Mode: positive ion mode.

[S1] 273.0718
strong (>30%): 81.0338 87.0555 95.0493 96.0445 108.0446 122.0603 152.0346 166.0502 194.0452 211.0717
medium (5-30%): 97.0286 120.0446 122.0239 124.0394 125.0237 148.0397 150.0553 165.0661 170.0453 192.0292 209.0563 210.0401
The ion is C10H13N2O7+. It comes off at 114 s.
Assigned peaks: 211.0717: C9H11N2O4+ | 210.0401: C9H8NO5+ | 209.0563: C9H9N2O4+ | 194.0452: C9H8NO4+ | 192.0292: C9H6NO4+ | 170.0453: C7H8NO4+ | 166.0502: C8H8NO3+ | 165.0661: C8H9N2O2+ | 152.0346: C7H6NO3+ | 150.0553: C8H8NO2+ | 148.0397: C8H6NO2+ | 125.0237: C6H5O3+ | 124.0394: C6H6NO2+ | 122.0603: C7H8NO+ | 122.0239: C6H4NO2+ | 120.0446: C7H6NO+ | 108.0446: C6H6NO+ | 97.0286: C5H5O2+ | 96.0445: C5H6NO+ | 95.0493: C6H7O+ | 87.0555: C3H7N2O+ | 81.0338: C5H5O+

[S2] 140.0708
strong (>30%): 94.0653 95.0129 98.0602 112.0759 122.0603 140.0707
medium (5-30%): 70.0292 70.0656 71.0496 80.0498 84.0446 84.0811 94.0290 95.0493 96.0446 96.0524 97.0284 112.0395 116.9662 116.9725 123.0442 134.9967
The ion is C7H10NO2+. It comes off at 107 s.
Assigned peaks: 140.0707: precursor | 123.0442: C7H7O2+ | 122.0603: C7H8NO+ | 112.0759: C6H10NO+ | 112.0395: C5H6NO2+ | 98.0602: C5H8NO+ | 97.0284: C5H5O2+ | 96.0446: C5H6NO+ | 95.0493: C6H7O+ | 95.0129: C5H3O2+ | 94.0653: C6H8N+ | 94.0290: C5H4NO+ | 84.0811: C5H10N+ | 84.0446: C4H6NO+ | 80.0498: C5H6N+ | 71.0496: C4H7O+ | 70.0656: C4H8N+ | 70.0292: C3H4NO+

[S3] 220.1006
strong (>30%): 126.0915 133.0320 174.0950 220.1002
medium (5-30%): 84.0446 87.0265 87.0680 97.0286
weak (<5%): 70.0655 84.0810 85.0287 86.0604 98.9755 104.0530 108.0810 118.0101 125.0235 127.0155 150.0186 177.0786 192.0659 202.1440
C9H18NO3S+; most likely C9H17NO3S as [M+H]+. No structure assigned. It comes off at 153 s.
Assigned peaks: 220.1002: precursor | 174.0950: C8H16NOS+ | 133.0320: C5H9O2S+ | 126.0915: C7H12NO+ | 108.0810: C7H10N+ | 97.0286: C5H5O2+ | 87.0265: C4H7S+ | 84.0446: C4H6NO+ | 70.0655: C4H8N+
Ranked candidates for C9H17NO3S [M+H]+: CSCCC(NC(C)C(C)=O)C(=O)O (in silico) (17%) | 4-methylsulfanyl-2-(2-oxobutylamino)butanoic acid, CCC(=O)CNC(CCSC)C(=O)O (5%) | something else (78%)

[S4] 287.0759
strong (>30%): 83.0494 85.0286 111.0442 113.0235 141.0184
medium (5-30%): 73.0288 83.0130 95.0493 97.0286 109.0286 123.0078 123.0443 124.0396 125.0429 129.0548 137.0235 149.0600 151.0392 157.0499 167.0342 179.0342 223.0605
Ion formula probably C12H15O8+. It comes off at 161 s.
Assigned peaks: 223.0605: C11H11O5+ | 179.0342: C9H7O4+ | 167.0342: C8H7O4+ | 157.0499: C7H9O4+ | 151.0392: C8H7O3+ | 149.0600: C9H9O2+ | 141.0184: C6H5O4+ | 137.0235: C7H5O3+ | 129.0548: C6H9O3+ | 123.0443: C7H7O2+ | 113.0235: C5H5O3+ | 111.0442: C6H7O2+ | 109.0286: C6H5O2+ | 97.0286: C5H5O2+ | 95.0493: C6H7O+ | 85.0286: C4H5O2+ | 83.0494: C5H7O+ | 83.0130: C4H3O2+ | 73.0288: C3H5O2+

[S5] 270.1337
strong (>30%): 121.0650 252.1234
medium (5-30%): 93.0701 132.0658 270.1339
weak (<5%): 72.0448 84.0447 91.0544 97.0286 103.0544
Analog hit: 3-hydroxypentanoyl tyramine | CCC(O)CC(=O)NCCc1ccc(O)cc1 | [M+H]+ | delta +31.9898 | +O2. Likely C13H19NO5, observed as [M+H]+. Suggests two more oxygens. Treat the relationship as a lead only. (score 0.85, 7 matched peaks). It comes off at 125 s.
Assigned peaks: 270.1339: precursor | 252.1234: C13H18NO4+ | 132.0658: C5H10NO3+ | 121.0650: C8H9O+ | 103.0544: C8H7+ | 93.0701: C7H9+ | 91.0544: C7H7+

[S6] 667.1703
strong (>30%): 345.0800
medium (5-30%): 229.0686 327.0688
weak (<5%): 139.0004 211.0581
C24H36NaO20+; most likely C12H18O10 as [2M+Na]+. No structure assigned. Another ion of the same compound would help confirm this. It comes off at 160 s.
Assigned peaks: 345.0800: C12H18NaO10+ | 327.0688: C12H16NaO9+ | 229.0686: C8H14NaO6+ | 211.0581: C8H12NaO5+

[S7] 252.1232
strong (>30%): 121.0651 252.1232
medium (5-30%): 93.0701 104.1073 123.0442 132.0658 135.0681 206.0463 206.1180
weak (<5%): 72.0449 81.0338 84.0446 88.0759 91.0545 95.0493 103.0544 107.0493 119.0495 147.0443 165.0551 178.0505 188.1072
The ion is C13H18NO4+. It comes off at 120 s.
Assigned peaks: 252.1232: precursor | 206.1180: C12H16NO2+ | 165.0551: C9H9O3+ | 135.0681: C8H9NO+• | 132.0658: C5H10NO3+ | 123.0442: C7H7O2+ | 121.0651: C8H9O+ | 104.1073: C5H14NO+ | 103.0544: C8H7+ | 93.0701: C7H9+ | 91.0545: C7H7+

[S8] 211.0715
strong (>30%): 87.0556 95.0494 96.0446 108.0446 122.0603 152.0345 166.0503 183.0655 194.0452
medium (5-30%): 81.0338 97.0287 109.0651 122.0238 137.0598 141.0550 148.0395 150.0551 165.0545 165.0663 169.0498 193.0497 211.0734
The ion is C9H11N2O4+. It comes off at 113 s.
Assigned peaks: 211.0734: precursor | 194.0452: C9H8NO4+ | 169.0498: C8H9O4+ | 166.0503: C8H8NO3+ | 165.0663: C8H9N2O2+ | 152.0345: C7H6NO3+ | 150.0551: C8H8NO2+ | 148.0395: C8H6NO2+ | 141.0550: C7H9O3+ | 137.0598: C8H9O2+ | 122.0603: C7H8NO+ | 122.0238: C6H4NO2+ | 109.0651: C7H9O+ | 108.0446: C6H6NO+ | 97.0287: C5H5O2+ | 96.0446: C5H6NO+ | 95.0494: C6H7O+ | 87.0556: C3H7N2O+ | 81.0338: C5H5O+

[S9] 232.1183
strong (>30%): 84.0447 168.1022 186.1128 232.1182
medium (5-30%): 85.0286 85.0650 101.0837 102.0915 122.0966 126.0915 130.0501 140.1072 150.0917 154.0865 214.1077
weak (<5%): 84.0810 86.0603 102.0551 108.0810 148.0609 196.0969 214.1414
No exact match. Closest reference: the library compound, CCCNC(CCC(=O)O)C(=O)O ([M+H]+ 190.1074), shifted by +42.0106 (+C2H2O). Likely C10H17NO5, observed as [M+H]+. The link is tentative. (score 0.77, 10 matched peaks). It comes off at 151 s.
Assigned peaks: 232.1182: precursor | 214.1077: C10H16NO4+ | 186.1128: C9H16NO3+ | 168.1022: C9H14NO2+ | 148.0609: C5H10NO4+ | 140.1072: C8H14NO+ | 130.0501: C5H8NO3+ | 126.0915: C7H12NO+ | 102.0915: C5H12NO+ | 102.0551: C4H8NO2+ | 85.0286: C4H5O2+ | 84.0447: C4H6NO+

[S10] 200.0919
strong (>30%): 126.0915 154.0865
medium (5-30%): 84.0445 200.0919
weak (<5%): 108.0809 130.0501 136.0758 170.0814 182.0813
The ion is C9H14NO4+. Class: Carboxylic acids and derivatives. It comes off at 107 s.
Assigned peaks: 200.0919: precursor | 154.0865: C8H12NO2+ | 126.0915: C7H12NO+ | 108.0809: C7H10N+ | 84.0445: C4H6NO+

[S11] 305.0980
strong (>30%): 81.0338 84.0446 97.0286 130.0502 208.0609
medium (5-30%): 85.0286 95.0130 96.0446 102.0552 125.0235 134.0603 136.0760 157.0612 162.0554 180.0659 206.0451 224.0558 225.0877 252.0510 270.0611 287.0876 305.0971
Best formula C11H16N2O8 as [M+H]+; not identified further. It comes off at 125 s.
Assigned peaks: 305.0971: precursor | 287.0876: C11H15N2O7+ | 270.0611: C11H12NO7+ | 252.0510: C11H10NO6+ | 225.0877: C10H13N2O4+ | 224.0558: C10H10NO5+ | 208.0609: C10H10NO4+ | 206.0451: C10H8NO4+ | 180.0659: C9H10NO3+ | 162.0554: C9H8NO2+ | 157.0612: C6H9N2O3+ | 136.0760: C8H10NO+ | 134.0603: C8H8NO+ | 130.0502: C5H8NO3+ | 125.0235: C6H5O3+ | 102.0552: C4H8NO2+ | 97.0286: C5H5O2+ | 96.0446: C5H6NO+ | 95.0130: C5H3O2+ | 85.0286: C4H5O2+ | 84.0446: C4H6NO+ | 81.0338: C5H5O+

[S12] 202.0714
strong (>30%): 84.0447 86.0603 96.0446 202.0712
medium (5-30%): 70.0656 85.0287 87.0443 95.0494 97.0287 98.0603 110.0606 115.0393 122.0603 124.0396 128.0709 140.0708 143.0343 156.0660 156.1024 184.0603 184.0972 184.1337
The ion is C8H12NO5+. It comes off at 116 s.
Assigned peaks: 202.0712: precursor | 184.0603: C8H10NO4+ | 156.0660: C7H10NO3+ | 143.0343: C6H7O4+ | 140.0708: C7H10NO2+ | 128.0709: C6H10NO2+ | 124.0396: C6H6NO2+ | 122.0603: C7H8NO+ | 115.0393: C5H7O3+ | 110.0606: C6H8NO+ | 98.0603: C5H8NO+ | 97.0287: C5H5O2+ | 96.0446: C5H6NO+ | 95.0494: C6H7O+ | 87.0443: C4H7O2+ | 86.0603: C4H8NO+ | 85.0287: C4H5O2+ | 84.0447: C4H6NO+ | 70.0656: C4H8N+

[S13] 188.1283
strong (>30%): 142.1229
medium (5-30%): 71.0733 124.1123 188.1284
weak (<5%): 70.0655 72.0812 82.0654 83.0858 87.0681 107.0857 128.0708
C9H18NO3+; most likely C9H17NO3 as [M+H]+. No structure assigned. Class: Carboxylic acids and derivatives. It comes off at 112 s.
Assigned peaks: 188.1284: precursor | 142.1229: C8H16NO+ | 124.1123: C8H14N+ | 72.0812: C4H10N+ | 70.0655: C4H8N+
Ranked candidates for C9H17NO3 [M+H]+: CC(=O)C(C)NC(C(=O)O)C(C)C (in silico) (15%) | CCC(=O)CNC(C(=O)O)C(C)C (in silico) (5%) | something else (80%)

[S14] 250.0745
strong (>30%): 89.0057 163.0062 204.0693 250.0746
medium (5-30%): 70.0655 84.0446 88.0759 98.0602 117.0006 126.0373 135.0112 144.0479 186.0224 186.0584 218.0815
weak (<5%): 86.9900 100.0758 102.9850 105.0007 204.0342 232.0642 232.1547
C9H16NO5S+; most likely C9H15NO5S as [M+H]+. No structure assigned. Class: Carboxylic acids and derivatives. It comes off at 160 s.
Assigned peaks: 250.0746: precursor | 204.0693: C8H14NO3S+ | 186.0584: C8H12NO2S+ | 186.0224: C7H8NO3S+ | 163.0062: C5H7O4S+ | 144.0479: C6H10NOS+ | 135.0112: C4H7O3S+ | 126.0373: C6H8NS+ | 117.0006: C4H5O2S+ | 105.0007: C3H5O2S+ | 102.9850: C3H3O2S+ | 98.0602: C5H8NO+ | 89.0057: C3H5OS+ | 88.0759: C4H10NO+ | 86.9900: C3H3OS+ | 84.0446: C4H6NO+ | 70.0655: C4H8N+

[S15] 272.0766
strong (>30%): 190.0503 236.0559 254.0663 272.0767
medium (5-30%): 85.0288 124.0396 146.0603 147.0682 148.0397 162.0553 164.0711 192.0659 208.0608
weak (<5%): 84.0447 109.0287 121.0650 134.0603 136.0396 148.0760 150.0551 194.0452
C11H14NO7+; most likely C11H13NO7 as [M+H]+. No structure assigned. It comes off at 120 s.
Assigned peaks: 272.0767: precursor | 254.0663: C11H12NO6+ | 236.0559: C11H10NO5+ | 208.0608: C10H10NO4+ | 192.0659: C10H10NO3+ | 190.0503: C10H8NO3+ | 164.0711: C9H10NO2+ | 162.0553: C9H8NO2+ | 148.0397: C8H6NO2+ | 147.0682: C9H9NO+• | 146.0603: C9H8NO+ | 136.0396: C7H6NO2+ | 124.0396: C6H6NO2+ | 85.0288: C4H5O2+ | 84.0447: C4H6NO+

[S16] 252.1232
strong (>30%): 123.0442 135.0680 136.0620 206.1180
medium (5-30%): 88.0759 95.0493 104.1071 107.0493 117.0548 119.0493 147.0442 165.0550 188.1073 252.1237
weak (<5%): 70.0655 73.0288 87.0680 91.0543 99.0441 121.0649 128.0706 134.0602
C13H18NO4+; most likely C13H17NO4 as [M+H]+. No structure assigned. Class: Carboxylic acids and derivatives. It comes off at 156 s.
Assigned peaks: 252.1237: precursor | 206.1180: C12H16NO2+ | 188.1073: C12H14NO+ | 165.0550: C9H9O3+ | 147.0442: C9H7O2+ | 135.0680: C8H9NO+• | 123.0442: C7H7O2+ | 119.0493: C8H7O+ | 117.0548: C5H9O3+ | 107.0493: C7H7O+ | 104.1071: C5H14NO+ | 95.0493: C6H7O+ | 88.0759: C4H10NO+ | 70.0655: C4H8N+
Ranked candidates for C13H17NO4 [M+H]+: CC(=O)C(C)NC(Cc1ccc(O)cc1)C(=O)O (in silico) (17%) | CC(C)(C=O)NC(Cc1ccc(O)cc1)C(=O)O (in silico) (3%) | something else (80%)

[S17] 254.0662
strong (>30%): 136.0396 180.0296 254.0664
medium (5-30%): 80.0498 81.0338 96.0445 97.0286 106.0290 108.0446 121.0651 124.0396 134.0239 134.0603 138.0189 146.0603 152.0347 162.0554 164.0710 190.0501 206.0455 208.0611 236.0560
The ion is C11H12NO6+. It comes off at 146 s.
Assigned peaks: 254.0664: precursor | 236.0560: C11H10NO5+ | 208.0611: C10H10NO4+ | 206.0455: C10H8NO4+ | 190.0501: C10H8NO3+ | 180.0296: C8H6NO4+ | 164.0710: C9H10NO2+ | 162.0554: C9H8NO2+ | 152.0347: C7H6NO3+ | 146.0603: C9H8NO+ | 138.0189: C6H4NO3+ | 136.0396: C7H6NO2+ | 134.0603: C8H8NO+ | 134.0239: C7H4NO2+ | 124.0396: C6H6NO2+ | 121.0651: C8H9O+ | 108.0446: C6H6NO+ | 106.0290: C6H4NO+ | 97.0286: C5H5O2+ | 96.0445: C5H6NO+ | 81.0338: C5H5O+ | 80.0498: C5H6N+

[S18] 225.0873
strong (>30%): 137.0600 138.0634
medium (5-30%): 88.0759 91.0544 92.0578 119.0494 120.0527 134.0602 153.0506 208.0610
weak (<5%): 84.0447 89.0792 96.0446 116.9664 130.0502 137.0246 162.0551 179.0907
The ion is C10H13N2O4+. It comes off at 122 s.
Assigned peaks: 208.0610: C10H10NO4+ | 137.0600: C8H9O2+ | 134.0602: C8H8NO+ | 130.0502: C5H8NO3+ | 119.0494: C8H7O+ | 91.0544: C7H7+ | 88.0759: C4H10NO+

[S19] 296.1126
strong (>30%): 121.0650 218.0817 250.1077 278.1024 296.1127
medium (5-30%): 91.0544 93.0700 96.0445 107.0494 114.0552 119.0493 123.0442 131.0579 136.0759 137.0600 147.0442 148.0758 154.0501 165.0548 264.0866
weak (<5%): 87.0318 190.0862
C14H18NO6+; most likely C14H17NO6 as [M+H]+. No structure assigned. It comes off at 153 s.
Assigned peaks: 296.1127: precursor | 278.1024: C14H16NO5+ | 264.0866: C13H14NO5+ | 250.1077: C13H16NO4+ | 218.0817: C12H12NO3+ | 190.0862: C11H12NO2+ | 165.0548: C9H9O3+ | 154.0501: C7H8NO3+ | 148.0758: C9H10NO+ | 147.0442: C9H7O2+ | 137.0600: C8H9O2+ | 136.0759: C8H10NO+ | 123.0442: C7H7O2+ | 121.0650: C8H9O+ | 119.0493: C8H7O+ | 114.0552: C5H8NO2+ | 107.0494: C7H7O+ | 96.0445: C5H6NO+ | 93.0700: C7H9+ | 91.0544: C7H7+

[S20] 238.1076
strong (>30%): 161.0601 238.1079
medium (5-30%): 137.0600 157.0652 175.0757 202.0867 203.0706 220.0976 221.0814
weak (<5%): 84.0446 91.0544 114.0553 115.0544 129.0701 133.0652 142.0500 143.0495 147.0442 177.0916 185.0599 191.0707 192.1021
The ion is C12H16NO4+. It comes off at 114 s.
Assigned peaks: 238.1079: precursor | 221.0814: C12H13O4+ | 220.0976: C12H14NO3+ | 203.0706: C12H11O3+ | 202.0867: C12H12NO2+ | 185.0599: C12H9O2+ | 175.0757: C11H11O2+ | 161.0601: C10H9O2+ | 157.0652: C11H9O+ | 137.0600: C8H9O2+ | 129.0701: C10H9+

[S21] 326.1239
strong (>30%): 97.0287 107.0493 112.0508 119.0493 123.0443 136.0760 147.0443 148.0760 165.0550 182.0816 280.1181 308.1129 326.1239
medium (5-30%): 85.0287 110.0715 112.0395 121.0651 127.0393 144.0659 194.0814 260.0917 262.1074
The ion is C15H20NO7+. Class: Carboxylic acids and derivatives. It comes off at 131 s.
Assigned peaks: 326.1239: precursor | 308.1129: C15H18NO6+ | 280.1181: C14H18NO5+ | 262.1074: C14H16NO4+ | 260.0917: C14H14NO4+ | 194.0814: C10H12NO3+ | 182.0816: C9H12NO3+ | 165.0550: C9H9O3+ | 148.0760: C9H10NO+ | 147.0443: C9H7O2+ | 144.0659: C6H10NO3+ | 136.0760: C8H10NO+ | 127.0393: C6H7O3+ | 123.0443: C7H7O2+ | 121.0651: C8H9O+ | 119.0493: C8H7O+ | 112.0395: C5H6NO2+ | 107.0493: C7H7O+ | 97.0287: C5H5O2+ | 85.0287: C4H5O2+

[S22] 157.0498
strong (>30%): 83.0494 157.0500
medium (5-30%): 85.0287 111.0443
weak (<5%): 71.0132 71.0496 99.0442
Level 3: related to the [M+H]+ ion of 3,4-dimethoxy-5-hydroxybenzaldehyde, COC(=CO)C(=CCC=O)OC, with -CH4 (-16.0313 Da). Likely C7H8O4, observed as [M+H]+. The scaffold is a hypothesis. It comes off at 160 s.
Assigned peaks: 157.0500: precursor | 111.0443: C6H7O2+ | 99.0442: C5H7O2+ | 85.0287: C4H5O2+ | 83.0494: C5H7O+ | 71.0132: C3H3O2+

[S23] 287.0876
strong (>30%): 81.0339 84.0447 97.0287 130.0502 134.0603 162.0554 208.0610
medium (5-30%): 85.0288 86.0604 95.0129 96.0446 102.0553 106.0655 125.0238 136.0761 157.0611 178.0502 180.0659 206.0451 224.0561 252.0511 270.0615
Ion formula probably C11H15N2O7+. Class: Carboxylic acids and derivatives. It comes off at 118 s.
Assigned peaks: 270.0615: C11H12NO7+ | 252.0511: C11H10NO6+ | 224.0561: C10H10NO5+ | 208.0610: C10H10NO4+ | 206.0451: C10H8NO4+ | 180.0659: C9H10NO3+ | 178.0502: C9H8NO3+ | 162.0554: C9H8NO2+ | 157.0611: C6H9N2O3+ | 136.0761: C8H10NO+ | 134.0603: C8H8NO+ | 130.0502: C5H8NO3+ | 125.0238: C6H5O3+ | 106.0655: C7H8N+ | 102.0553: C4H8NO2+ | 97.0287: C5H5O2+ | 96.0446: C5H6NO+ | 95.0129: C5H3O2+ | 86.0604: C4H8NO+ | 85.0288: C4H5O2+ | 84.0447: C4H6NO+ | 81.0339: C5H5O+

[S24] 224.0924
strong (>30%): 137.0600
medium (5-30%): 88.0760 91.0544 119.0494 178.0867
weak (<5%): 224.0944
C11H14NO4+; most likely C11H13NO4 as [M+H]+. No structure assigned. It comes off at 117 s.
Assigned peaks: 224.0944: precursor | 178.0867: C10H12NO2+ | 137.0600: C8H9O2+ | 119.0494: C8H7O+ | 91.0544: C7H7+ | 88.0760: C4H10NO+
Ranked candidates for C11H13NO4 [M+H]+: N-[2-(3,4-dihydroxyphenyl)ethyl]-2-oxopropanamide, CC(=O)C(=O)NCCc1ccc(O)c(O)c1 (26%) | CC(=O)N(C=O)CCc1ccc(O)c(O)c1 (in silico) (3%) | C=C(NCCc1ccc(O)c(O)c1)C(=O)O (in silico) (3%) | something else (68%)

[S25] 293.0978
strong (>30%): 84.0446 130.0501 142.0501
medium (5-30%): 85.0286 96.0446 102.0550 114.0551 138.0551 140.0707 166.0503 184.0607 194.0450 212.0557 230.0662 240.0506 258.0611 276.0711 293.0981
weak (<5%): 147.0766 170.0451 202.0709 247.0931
C10H17N2O8+; most likely C10H16N2O8 as [M+H]+. No structure assigned. Class: Carboxylic acids and derivatives. It comes off at 111 s.
Assigned peaks: 293.0981: precursor | 276.0711: C10H14NO8+ | 258.0611: C10H12NO7+ | 247.0931: C9H15N2O6+ | 240.0506: C10H10NO6+ | 230.0662: C9H12NO6+ | 212.0557: C9H10NO5+ | 202.0709: C8H12NO5+ | 194.0450: C9H8NO4+ | 184.0607: C8H10NO4+ | 170.0451: C7H8NO4+ | 166.0503: C8H8NO3+ | 147.0766: C5H11N2O3+ | 142.0501: C6H8NO3+ | 140.0707: C7H10NO2+ | 138.0551: C7H8NO2+ | 130.0501: C5H8NO3+ | 114.0551: C5H8NO2+ | 102.0550: C4H8NO2+ | 96.0446: C5H6NO+ | 85.0286: C4H5O2+ | 84.0446: C4H6NO+

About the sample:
Species: Solanum lycopersicum
Mass spectrometer: Q Exactive
Method: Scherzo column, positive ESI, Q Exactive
Material: Core
Extract: methanol-water (1:1)
Project: Tomato Endophyte Positive Mode
Accession: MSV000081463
